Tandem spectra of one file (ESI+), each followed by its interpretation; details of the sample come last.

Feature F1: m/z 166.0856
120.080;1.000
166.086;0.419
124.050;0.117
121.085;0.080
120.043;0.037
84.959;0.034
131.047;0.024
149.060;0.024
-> [M+H]+, C9H11NO2, NC(Cc1ccccc1)C(=O)O, Phenylalanine [level 2]. RT 0.6 min.
Peak formulas, by exact mass: m/z 120.080 C8H10N+ loss of CH2O2; m/z 149.060 C9H9O2+ loss of NH3; m/z 166.086 C9H12NO2+ (precursor)

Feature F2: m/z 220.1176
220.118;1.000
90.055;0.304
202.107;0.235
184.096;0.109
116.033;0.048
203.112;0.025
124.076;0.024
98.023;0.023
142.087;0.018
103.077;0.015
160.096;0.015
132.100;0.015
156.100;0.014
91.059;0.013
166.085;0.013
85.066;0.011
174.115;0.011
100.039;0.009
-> Putatively pantothenic acid (C9H17NO5, [M+H]+): C(CC(=O)O)NC(=O)C(O)C(C)(C)CO. RT 0.8 min.
Peak formulas, by exact mass: m/z 90.055 C3H8NO2+; m/z 98.023 C4H4NO2+; m/z 100.039 C4H6NO2+; m/z 124.076 C7H10NO+ loss of C2H8O4; m/z 160.096 C7H14NO3+ from *CNC(=O)C(O)C(C)(C)CO; m/z 166.085 C9H12NO2+ loss of 3 H2O; m/z 184.096 C9H14NO3+ loss of 2 H2O; m/z 202.107 C9H16NO4+ loss of H2O; m/z 220.118 C9H18NO5+ (precursor)

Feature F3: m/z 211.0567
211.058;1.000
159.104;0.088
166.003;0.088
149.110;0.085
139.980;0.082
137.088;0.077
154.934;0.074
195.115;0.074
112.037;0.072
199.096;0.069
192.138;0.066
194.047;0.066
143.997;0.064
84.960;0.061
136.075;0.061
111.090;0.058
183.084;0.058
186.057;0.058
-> Unassigned. RT 1.4 min.

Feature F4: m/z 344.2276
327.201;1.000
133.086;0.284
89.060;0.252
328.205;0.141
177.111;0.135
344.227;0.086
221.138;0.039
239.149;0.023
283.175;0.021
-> Best structure, with high confidence: heptaethylene glycol, OCCOCCOCCOCCOCCOCCOCCO (C14H30O8, [M+NH4]+). RT 2.3 min.
Ranked candidates for C14H30O8 [M+NH4]+: heptaethylene glycol, OCCOCCOCCOCCOCCOCCOCCO, p=97%; other, p=3%
Peak formulas, by exact mass: m/z 89.060 C4H9O2+ from *CCOCCO; m/z 133.086 C6H13O3+ from *CCOCCOCCO; m/z 177.111 C8H17O4+ from *CCOCCOCCOCCO; m/z 327.201 C14H31O8+ loss of NH3; m/z 344.227 C14H34NO8+ (precursor)

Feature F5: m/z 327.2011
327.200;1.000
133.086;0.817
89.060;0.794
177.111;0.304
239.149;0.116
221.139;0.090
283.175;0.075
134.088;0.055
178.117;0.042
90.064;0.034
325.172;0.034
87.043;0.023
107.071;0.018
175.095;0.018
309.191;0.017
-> Best structure, with high confidence: heptaethylene glycol, OCCOCCOCCOCCOCCOCCOCCO (C14H30O8, [M+H]+). Class: Organooxygen compounds. RT 2.3 min.
Ranked candidates for C14H30O8 [M+H]+: heptaethylene glycol, OCCOCCOCCOCCOCCOCCOCCO, p=96%; other, p=4%
Peak formulas, by exact mass: m/z 89.060 C4H9O2+ from *CCOCCO; m/z 133.086 C6H13O3+ from *CCOCCOCCO; m/z 239.149 C10H23O6+ from *OCCOCCOCCOCCOCCO; m/z 283.175 C12H27O7+ loss of C2H4O; m/z 327.200 C14H31O8+ (precursor)

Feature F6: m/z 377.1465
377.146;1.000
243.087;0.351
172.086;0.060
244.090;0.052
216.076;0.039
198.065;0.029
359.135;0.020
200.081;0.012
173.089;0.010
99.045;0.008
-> Neutral formula C17H20N4O6 ([M+H]+); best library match Riboflavin, SMILES Cc1cc2nc3c(=O)[nH]c(=O)nc-3n(CC(O)C(O)C(O)CO)c2cc1C. RT 2.5 min.
Peak formulas, by exact mass: m/z 99.045 C5H7O2+; m/z 172.086 C10H10N3+; m/z 198.065 C11H8N3O+; m/z 243.087 C12H11N4O2+ from *n1c2nc(=O)[nH]c(=O)c-2nc2cc(C)c(C)cc21; m/z 359.135 C17H19N4O5+ loss of H2O; m/z 377.146 C17H21N4O6+ (precursor)

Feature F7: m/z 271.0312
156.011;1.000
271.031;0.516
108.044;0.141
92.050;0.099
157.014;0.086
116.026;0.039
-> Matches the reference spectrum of sulfamethizole. Formula C9H10N4O2S2, ion [M+H]+, structure Cc1nnc(NS(=O)(=O)c2ccc(N)cc2)s1. RT 2.5 min.
Peak formulas, by exact mass: m/z 92.050 C6H6N+ from *c1ccc(N)cc1; m/z 108.044 C6H6NO+; m/z 156.011 C6H6NO2S+ from *S(=O)(=O)c1ccc(N)cc1; m/z 271.031 C9H11N4O2S2+ (precursor)

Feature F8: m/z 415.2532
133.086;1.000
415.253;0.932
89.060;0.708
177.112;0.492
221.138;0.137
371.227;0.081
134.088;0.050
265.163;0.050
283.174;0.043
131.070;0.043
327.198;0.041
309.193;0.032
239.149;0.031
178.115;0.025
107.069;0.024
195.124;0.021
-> [M+H]+ of Nonaethylene glycol (C18H38O10); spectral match. OCCOCCOCCOCCOCCOCCOCCOCCOCCO. RT 2.6 min.
Peak formulas, by exact mass: m/z 89.060 C4H9O2+ from *CCOCCO; m/z 107.069 C4H11O3+ from *OCCOCCO; m/z 131.070 C6H11O3+; m/z 133.086 C6H13O3+ from *CCOCCOCCO; m/z 177.112 C8H17O4+ from *CCOCCOCCOCCO; m/z 221.138 C10H21O5+ from *CCOCCOCCOCCOCCO; m/z 239.149 C10H23O6+ from *OCCOCCOCCOCCOCCO; m/z 265.163 C12H25O6+ from *CCOCCOCCOCCOCCOCCO; m/z 283.174 C12H27O7+ from *OCCOCCOCCOCCOCCOCCO; m/z 371.227 C16H35O9+ loss of C2H4O; m/z 415.253 C18H39O10+ (precursor)

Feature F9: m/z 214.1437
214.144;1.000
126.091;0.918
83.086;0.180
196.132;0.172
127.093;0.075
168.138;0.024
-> Ion formula C11H20NO3+; adduct and structure open. RT 2.7 min.
Peak formulas, by exact mass: m/z 83.086 C6H11+; m/z 126.091 C7H12NO+ loss of C4H8O2; m/z 196.132 C11H18NO2+ loss of H2O; m/z 214.144 C11H20NO3+ (precursor)

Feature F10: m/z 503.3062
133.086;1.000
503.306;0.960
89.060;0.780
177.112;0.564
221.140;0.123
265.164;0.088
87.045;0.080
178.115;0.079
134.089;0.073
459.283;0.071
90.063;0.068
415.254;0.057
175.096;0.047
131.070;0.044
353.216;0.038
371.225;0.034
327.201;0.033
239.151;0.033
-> [M+H]+ of undecaethylene glycol (C22H46O12); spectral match. OCCOCCOCCOCCOCCOCCOCCOCCOCCOCCOCCO. RT 2.8 min.
Peak formulas, by exact mass: m/z 87.045 C4H7O2+; m/z 89.060 C4H9O2+ from *CCOCCO; m/z 131.070 C6H11O3+; m/z 133.086 C6H13O3+ from *CCOCCOCCO; m/z 175.096 C8H15O4+; m/z 177.112 C8H17O4+ from *CCOCCOCCOCCO; m/z 265.164 C12H25O6+ from *CCOCCOCCOCCOCCOCCO; m/z 327.201 C14H31O8+ from *OCCOCCOCCOCCOCCOCCOCCO; m/z 503.306 C22H47O12+ (precursor)

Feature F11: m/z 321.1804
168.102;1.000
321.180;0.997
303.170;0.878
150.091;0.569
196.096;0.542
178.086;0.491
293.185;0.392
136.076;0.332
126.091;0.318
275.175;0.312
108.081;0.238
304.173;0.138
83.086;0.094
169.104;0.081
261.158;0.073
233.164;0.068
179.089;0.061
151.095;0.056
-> Ion formula C17H25N2O4+; adduct and structure open. RT 3.5 min.
Peak formulas, by exact mass: m/z 83.086 C6H11+; m/z 108.081 C7H10N+; m/z 126.091 C7H12NO+; m/z 136.076 C8H10NO+; m/z 150.091 C9H12NO+; m/z 168.102 C9H14NO2+; m/z 178.086 C10H12NO2+; m/z 196.096 C10H14NO3+; m/z 233.164 C14H21N2O+ loss of C3H4O3; m/z 261.158 C15H21N2O2+ loss of C2H4O2; m/z 275.175 C16H23N2O2+ loss of CH2O2; m/z 293.185 C16H25N2O3+ loss of CO; m/z 303.170 C17H23N2O3+ loss of H2O; m/z 321.180 C17H25N2O4+ (precursor)

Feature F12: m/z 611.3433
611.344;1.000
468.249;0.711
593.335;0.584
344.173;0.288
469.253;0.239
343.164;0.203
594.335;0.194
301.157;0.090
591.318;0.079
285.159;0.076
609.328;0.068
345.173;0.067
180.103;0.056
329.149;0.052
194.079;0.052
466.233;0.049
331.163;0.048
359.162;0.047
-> C33H47N4O7+; most likely C33H46N4O7 as [M+H]+. No structure assigned. RT 3.5 min.
Ranked candidates for C33H46N4O7 [M+H]+: CCC1C(C=C2NC(Cc3[nH]c(CC4NC(=O)C(C(C)O)=C4C)c(C)c3CCC(=O)O)=C(CCC(=O)O)C2C)NC(=O)C1C, p=6%; CC=C1C(O)NC(Cc2[nH]c(C=c3[nH]c(=C(O)C4NC(=O)C(C)C4CC)c(C)c3CCC(=O)O)c(CCC(=O)O)c2C)C1C, p=6%; other, p=88%
Peak formulas, by exact mass: m/z 285.159 C17H21N2O2+; m/z 301.157 C20H19N3+•; m/z 329.149 C18H21N2O4+; m/z 343.164 C19H23N2O4+; m/z 344.173 C19H24N2O4+•; m/z 466.233 C26H32N3O5+; m/z 468.249 C26H34N3O5+; m/z 593.335 C33H45N4O6+ loss of H2O; m/z 611.344 C33H47N4O7+ (precursor)

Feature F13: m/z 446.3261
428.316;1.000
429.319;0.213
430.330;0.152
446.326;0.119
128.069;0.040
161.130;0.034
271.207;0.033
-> Ion formula C27H44NO4+; adduct and structure open. Class: Steroids and steroid derivatives. RT 3.9 min.
Peak formulas, by exact mass: m/z 428.316 C27H42NO3+ loss of H2O; m/z 446.326 C27H44NO4+ (precursor)

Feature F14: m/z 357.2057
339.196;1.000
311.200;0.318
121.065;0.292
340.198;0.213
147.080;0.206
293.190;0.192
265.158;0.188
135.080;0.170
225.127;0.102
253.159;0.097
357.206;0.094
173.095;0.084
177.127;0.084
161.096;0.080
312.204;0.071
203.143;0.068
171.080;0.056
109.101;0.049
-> Ion formula C22H29O4+; adduct and structure open. RT 4.1 min.
Peak formulas, by exact mass: m/z 109.101 C8H13+; m/z 121.065 C8H9O+; m/z 135.080 C9H11O+; m/z 147.080 C10H11O+; m/z 161.096 C11H13O+; m/z 171.080 C12H11O+; m/z 173.095 C12H13O+; m/z 177.127 C12H17O+; m/z 203.143 C14H19O+; m/z 225.127 C16H17O+; m/z 253.159 C18H21O+; m/z 265.158 C19H21O+ loss of C3H8O3; m/z 293.190 C21H25O+ loss of CH2O2 + H2O; m/z 311.200 C21H27O2+ loss of CH2O2; m/z 339.196 C22H27O3+ loss of H2O; m/z 357.206 C22H29O4+ (precursor)

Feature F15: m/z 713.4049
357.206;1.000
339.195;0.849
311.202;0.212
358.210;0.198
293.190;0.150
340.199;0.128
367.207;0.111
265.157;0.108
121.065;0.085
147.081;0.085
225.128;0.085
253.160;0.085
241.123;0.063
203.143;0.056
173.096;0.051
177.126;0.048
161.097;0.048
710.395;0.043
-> Ion formula C44H57O8+; adduct and structure open. RT 4.1 min.
Peak formulas, by exact mass: m/z 121.065 C8H9O+; m/z 147.081 C10H11O+; m/z 173.096 C12H13O+; m/z 177.126 C12H17O+; m/z 203.143 C14H19O+; m/z 225.128 C16H17O+; m/z 241.123 C16H17O2+; m/z 293.190 C21H25O+; m/z 339.195 C22H27O3+; m/z 357.206 C22H29O4+

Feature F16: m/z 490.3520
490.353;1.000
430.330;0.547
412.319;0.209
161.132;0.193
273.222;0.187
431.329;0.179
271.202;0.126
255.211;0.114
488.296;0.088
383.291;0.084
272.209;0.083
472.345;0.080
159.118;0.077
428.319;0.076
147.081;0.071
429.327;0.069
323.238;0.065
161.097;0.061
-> Ion formula C29H48NO5+; adduct and structure open. RT 4.2 min.
Ranked candidates for C29H47NO5 [M+H]+: CC(=O)OC1CC2C3CCC4C(=O)C(O)CCC4(C)C3CCC2(C)C1C(C)C1NCC(C)CC1O, p=7%; CC(=O)OC1CC(CO)CNC12OC1CC3C4CCC5CC(O)CCC5(C)C4CCC3(C)C1C2C (in silico), p=4%; other, p=89%
Peak formulas, by exact mass: m/z 147.081 C10H11O+; m/z 161.132 C12H17+; m/z 255.211 C19H27+; m/z 273.222 C19H29O+; m/z 412.319 C27H42NO2+ loss of C2H6O3; m/z 430.330 C27H44NO3+ loss of C2H4O2; m/z 490.353 C29H48NO5+ (precursor)

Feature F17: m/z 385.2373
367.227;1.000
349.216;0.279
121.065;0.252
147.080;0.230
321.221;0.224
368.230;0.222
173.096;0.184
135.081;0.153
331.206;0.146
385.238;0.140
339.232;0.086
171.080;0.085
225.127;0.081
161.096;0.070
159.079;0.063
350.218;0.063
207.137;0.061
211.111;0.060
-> Ion formula C24H33O4+; adduct and structure open. RT 4.6 min.
Peak formulas, by exact mass: m/z 121.065 C8H9O+; m/z 135.081 C9H11O+; m/z 147.080 C10H11O+; m/z 161.096 C11H13O+; m/z 171.080 C12H11O+; m/z 173.096 C12H13O+; m/z 207.137 C13H19O2+; m/z 211.111 C15H15O+; m/z 225.127 C16H17O+; m/z 321.221 C23H29O+ loss of CH2O2 + H2O; m/z 331.206 C24H27O+ loss of 3 H2O; m/z 339.232 C23H31O2+ loss of CH2O2; m/z 349.216 C24H29O2+ loss of 2 H2O; m/z 367.227 C24H31O3+ loss of H2O; m/z 385.238 C24H33O4+ (precursor)

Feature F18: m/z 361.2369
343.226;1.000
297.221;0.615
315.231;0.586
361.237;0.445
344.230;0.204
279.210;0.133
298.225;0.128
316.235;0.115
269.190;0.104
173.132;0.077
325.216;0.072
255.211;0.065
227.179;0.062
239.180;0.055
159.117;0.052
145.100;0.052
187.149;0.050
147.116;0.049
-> Ion formula C22H33O4+; adduct and structure open. RT 4.7 min.
Peak formulas, by exact mass: m/z 145.100 C11H13+; m/z 147.116 C11H15+; m/z 159.117 C12H15+; m/z 173.132 C13H17+; m/z 187.149 C14H19+; m/z 227.179 C17H23+; m/z 239.180 C18H23+; m/z 255.211 C19H27+; m/z 269.190 C19H25O+ loss of C3H8O3; m/z 279.210 C21H27+ loss of CH6O4; m/z 297.221 C21H29O+ loss of CH2O2 + H2O; m/z 315.231 C21H31O2+ loss of CH2O2; m/z 325.216 C22H29O2+ loss of 2 H2O; m/z 343.226 C22H31O3+ loss of H2O; m/z 361.237 C22H33O4+ (precursor)

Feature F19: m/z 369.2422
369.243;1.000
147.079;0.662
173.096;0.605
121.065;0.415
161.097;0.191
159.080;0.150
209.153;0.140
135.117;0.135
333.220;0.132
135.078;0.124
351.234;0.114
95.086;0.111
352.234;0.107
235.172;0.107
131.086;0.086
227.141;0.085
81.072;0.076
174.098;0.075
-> Ion formula C24H33O3+; adduct and structure open. Class: Steroids and steroid derivatives. RT 4.7 min.
Ranked candidates: 3-Oxochola-1,4,6-trien-24-oic acid, CC(CCC(=O)O)C1CCC2C3C=CC4=CC(=O)C=CC4(C)C3CCC12C as [M+H]+, p=11%; 7alpha-Hydroxy-3-oxochola-1,4-dien-24-oic Acid, CC(CCC(=O)O)C1CCC2C3C(O)CC4=CC(=O)C=CC4(C)C3CCC12C as [M+H-H2O]+, p=11%; other, p=78%
Peak formulas, by exact mass: m/z 95.086 C7H11+; m/z 121.065 C8H9O+; m/z 131.086 C10H11+; m/z 135.117 C10H15+; m/z 147.079 C10H11O+; m/z 159.080 C11H11O+; m/z 161.097 C11H13O+; m/z 173.096 C12H13O+; m/z 209.153 C13H21O2+; m/z 333.220 C24H29O+ loss of 2 H2O; m/z 369.243 C24H33O3+ (precursor)

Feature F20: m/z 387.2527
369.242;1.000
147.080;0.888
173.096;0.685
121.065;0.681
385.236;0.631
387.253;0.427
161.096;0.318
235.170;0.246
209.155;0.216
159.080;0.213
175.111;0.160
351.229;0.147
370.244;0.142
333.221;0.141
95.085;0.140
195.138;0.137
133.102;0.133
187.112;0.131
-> Ion formula C24H35O4+; adduct and structure open. RT 4.7 min.
Peak formulas, by exact mass: m/z 95.085 C7H11+; m/z 121.065 C8H9O+; m/z 147.080 C10H11O+; m/z 159.080 C11H11O+; m/z 161.096 C11H13O+; m/z 173.096 C12H13O+; m/z 175.111 C12H15O+; m/z 187.112 C13H15O+; m/z 195.138 C12H19O2+; m/z 235.170 C15H23O2+; m/z 333.221 C24H29O+ loss of 3 H2O; m/z 369.242 C24H33O3+ loss of H2O; m/z 387.253 C24H35O4+ (precursor)

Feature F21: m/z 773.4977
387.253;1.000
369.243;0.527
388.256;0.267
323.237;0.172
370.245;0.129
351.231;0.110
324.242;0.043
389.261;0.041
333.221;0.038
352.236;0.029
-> Ion formula C48H69O8+; adduct and structure open. RT 4.7 min.
Peak formulas, by exact mass: m/z 323.237 C23H31O+; m/z 351.231 C24H31O2+; m/z 369.243 C24H33O3+; m/z 387.253 C24H35O4+

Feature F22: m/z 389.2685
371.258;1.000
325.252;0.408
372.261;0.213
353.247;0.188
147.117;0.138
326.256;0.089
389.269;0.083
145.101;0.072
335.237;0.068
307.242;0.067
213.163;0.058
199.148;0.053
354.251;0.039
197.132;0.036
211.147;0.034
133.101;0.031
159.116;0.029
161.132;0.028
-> Ion formula C24H37O4+; adduct and structure open. RT 5.1 min.
Peak formulas, by exact mass: m/z 145.101 C11H13+; m/z 147.117 C11H15+; m/z 199.148 C15H19+; m/z 213.163 C16H21+; m/z 307.242 C23H31+ loss of CH6O4; m/z 325.252 C23H33O+ loss of CH2O2 + H2O; m/z 335.237 C24H31O+ loss of 3 H2O; m/z 353.247 C24H33O2+ loss of 2 H2O; m/z 371.258 C24H35O3+ loss of H2O; m/z 389.269 C24H37O4+ (precursor)

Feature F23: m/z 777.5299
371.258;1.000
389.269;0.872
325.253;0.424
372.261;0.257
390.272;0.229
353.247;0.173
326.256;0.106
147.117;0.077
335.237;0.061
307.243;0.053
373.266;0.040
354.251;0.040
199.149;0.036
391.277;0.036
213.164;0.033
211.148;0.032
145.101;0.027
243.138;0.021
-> Ion formula C48H73O8+; adduct and structure open. RT 5.1 min.
Peak formulas, by exact mass: m/z 147.117 C11H15+; m/z 307.243 C23H31+; m/z 325.253 C23H33O+; m/z 335.237 C24H31O+; m/z 353.247 C24H33O2+; m/z 371.258 C24H35O3+; m/z 389.269 C24H37O4+

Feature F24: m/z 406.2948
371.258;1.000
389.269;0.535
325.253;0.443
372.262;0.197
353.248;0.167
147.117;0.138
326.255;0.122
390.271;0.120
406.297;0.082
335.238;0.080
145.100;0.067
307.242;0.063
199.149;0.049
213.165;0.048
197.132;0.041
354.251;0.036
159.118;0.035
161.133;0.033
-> Ion formula C24H40NO4+; adduct and structure open. RT 5.1 min.
Peak formulas, by exact mass: m/z 145.100 C11H13+; m/z 147.117 C11H15+; m/z 197.132 C15H17+; m/z 307.242 C23H31+ loss of CH9NO4; m/z 325.253 C23H33O+ loss of CH7NO3; m/z 335.238 C24H31O+ loss of H9NO3; m/z 353.248 C24H33O2+ loss of 2 H2O + NH3; m/z 371.258 C24H35O3+ loss of H2O + NH3; m/z 389.269 C24H37O4+ loss of NH3; m/z 406.297 C24H40NO4+ (precursor)

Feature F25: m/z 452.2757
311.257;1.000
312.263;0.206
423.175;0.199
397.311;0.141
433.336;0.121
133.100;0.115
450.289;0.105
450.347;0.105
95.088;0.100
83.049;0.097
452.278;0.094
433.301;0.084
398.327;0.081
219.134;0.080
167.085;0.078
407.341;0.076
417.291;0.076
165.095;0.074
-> LPE 16:1, C21H42NO7P, [M+H]+; lysophosphatidylethanolamine by its class-specific fragments. RT 5.3 min.
Peak formulas, by exact mass: m/z 83.049 C5H7O+; m/z 167.085 C13H11+; m/z 311.257 C19H35O3+; m/z 452.278 C21H43NO7P+ (precursor)

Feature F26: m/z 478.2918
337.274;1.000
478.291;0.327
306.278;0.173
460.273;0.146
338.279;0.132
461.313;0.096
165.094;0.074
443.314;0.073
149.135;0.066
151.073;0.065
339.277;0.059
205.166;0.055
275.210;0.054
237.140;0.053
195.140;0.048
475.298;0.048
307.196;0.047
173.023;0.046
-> [M+H]+ of LPE 18:2, C23H44NO7P (rule-based lipid annotation). RT 5.6 min.
Peak formulas, by exact mass: m/z 306.278 C20H36NO+; m/z 337.274 C21H37O3+; m/z 478.291 C23H45NO7P+ (precursor)

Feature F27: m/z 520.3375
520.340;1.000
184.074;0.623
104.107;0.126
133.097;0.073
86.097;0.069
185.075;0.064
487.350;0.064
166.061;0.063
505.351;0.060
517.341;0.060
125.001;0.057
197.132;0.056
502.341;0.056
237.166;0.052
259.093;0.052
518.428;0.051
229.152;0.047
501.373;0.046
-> Lipid: LPC 18:2 (C26H50NO7P, [M+H]+). RT 5.6 min.
Peak formulas, by exact mass: m/z 86.097 C5H12N+; m/z 104.107 C5H14NO+; m/z 166.061 C9H10O3+•; m/z 184.074 C5H15NO4P+; m/z 197.132 C15H17+; m/z 259.093 C8H20O7P+; m/z 520.340 C26H51NO7P+ (precursor)

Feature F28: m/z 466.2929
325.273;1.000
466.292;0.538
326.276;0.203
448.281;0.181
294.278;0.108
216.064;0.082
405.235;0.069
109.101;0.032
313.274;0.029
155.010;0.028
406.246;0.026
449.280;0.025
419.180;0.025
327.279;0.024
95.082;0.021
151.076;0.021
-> Lipid: LPE 17:1 (C22H44NO7P, [M+H]+). RT 5.7 min.
Peak formulas, by exact mass: m/z 294.278 C19H36NO+; m/z 325.273 C20H37O3+; m/z 448.281 C22H43NO6P+ loss of H2O; m/z 466.292 C22H45NO7P+ (precursor)

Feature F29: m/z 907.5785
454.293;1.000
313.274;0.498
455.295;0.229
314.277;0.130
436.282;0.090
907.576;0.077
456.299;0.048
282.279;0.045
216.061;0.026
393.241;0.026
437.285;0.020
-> Ion formula C42H89N2O14P2+; adduct and structure open. Class: Glycerophospholipids. RT 5.8 min.
Peak formulas, by exact mass: m/z 282.279 C18H36NO+; m/z 313.274 C19H37O3+; m/z 436.282 C21H43NO6P+; m/z 907.576 C42H89N2O14P2+ (precursor)

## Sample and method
Organism: Homo sapiens
Mass spectrometer: maXis impact HD
Method: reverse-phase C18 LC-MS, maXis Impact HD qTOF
Extract: 90% ethanol-water
Material: stool (fecal swab)
Title: American Gut Phase 1 - Metabolomics
